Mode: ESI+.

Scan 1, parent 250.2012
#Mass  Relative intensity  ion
232.0964  32
104.0710  58  C4H10NO2+ loss of C8H18O2
100.1125  999  C6H14N+ loss of C6H14O4
83.0861  79  C6H11+ loss of C6H17NO4
ID: Ion formula C12H28NO4+; adduct and structure open. Likely class: Organooxygen compounds. Estimated probability 1.00. Elutes at 1.0 min.

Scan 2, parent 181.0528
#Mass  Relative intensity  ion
181.0499  67
164.0707  92
163.0862  89
153.1023  31
153.0135  43
149.0268  110  C5H9O3S+ loss of CH4O
139.0865  75
136.0758  42
135.0475  145  C5H11O2S+ loss of CH2O2
121.0323  41  C4H9O2S+ loss of C2H4O2
117.0549  999  C5H9O3+ loss of CH4OS
89.0602  140  C4H9O2+ loss of C2H4O2S
89.0238  181  C3H5O3+ loss of C3H8OS
85.0290  320  C4H5O2+ loss of C2H8O2S
ID: C6H13O4S+; most likely C6H12O4S as [M+H]+. No structure assigned. Estimated probability 0.90. Elutes at 0.9 min.

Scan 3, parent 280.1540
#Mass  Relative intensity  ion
280.1552  999  C15H22NO4+ (precursor)
262.1453  29
262.1047  52
262.0691  12
244.1349  11
244.0605  9
235.1075  13
234.1483  11
234.1139  20
234.0786  13
222.1125  12  C12H16NO3+ loss of C3H6O
220.1337  15  C13H18NO2+ loss of C2H4O2
220.0969  14  C12H14NO3+ loss of C3H8O
218.1179  25  C13H16NO2+ loss of C2H6O2
216.1027  19  C13H14NO2+ loss of C2H8O2
206.0812  9
199.0613  9
192.1030  12  C11H14NO2+ loss of C4H8O2
181.0502  9
176.1066  11
138.1277  11
138.0549  10
132.1022  15  C6H14NO2+ loss of C9H8O2
125.0600  10
120.0811  24  C8H10N+ loss of C7H12O4
109.0648  9
100.1125  289  C6H14N+ loss of C9H8O4
99.0445  10
98.0605  15  C5H8NO+ loss of C10H14O3
95.0494  13  C6H7O+ loss of C9H15NO3
87.0447  10
86.0971  16  C5H12N+ loss of C10H10O4
86.0606  22  C4H8NO+ loss of C11H14O3
85.0403  15
83.0862  16  C6H11+ loss of C9H11NO4
83.0499  12  C5H7O+ loss of C10H15NO3
ID: Ion formula C15H22NO4+; adduct and structure open. Estimated probability 1.00. Elutes at 1.0 min.

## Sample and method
Source given for the study: environmental samples
Acquired on: Q Exactive
Preparation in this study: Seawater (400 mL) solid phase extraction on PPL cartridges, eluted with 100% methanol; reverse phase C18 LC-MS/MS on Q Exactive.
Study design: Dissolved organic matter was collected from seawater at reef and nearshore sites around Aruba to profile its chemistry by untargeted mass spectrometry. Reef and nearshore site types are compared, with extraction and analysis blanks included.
Method: C18 reverse phase, Q Exactive
Material: seawater dissolved organic matter
Extract: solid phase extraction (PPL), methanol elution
Depth (m): 10
Setting: nearshore
Project: DOM samples from Aruba 2019
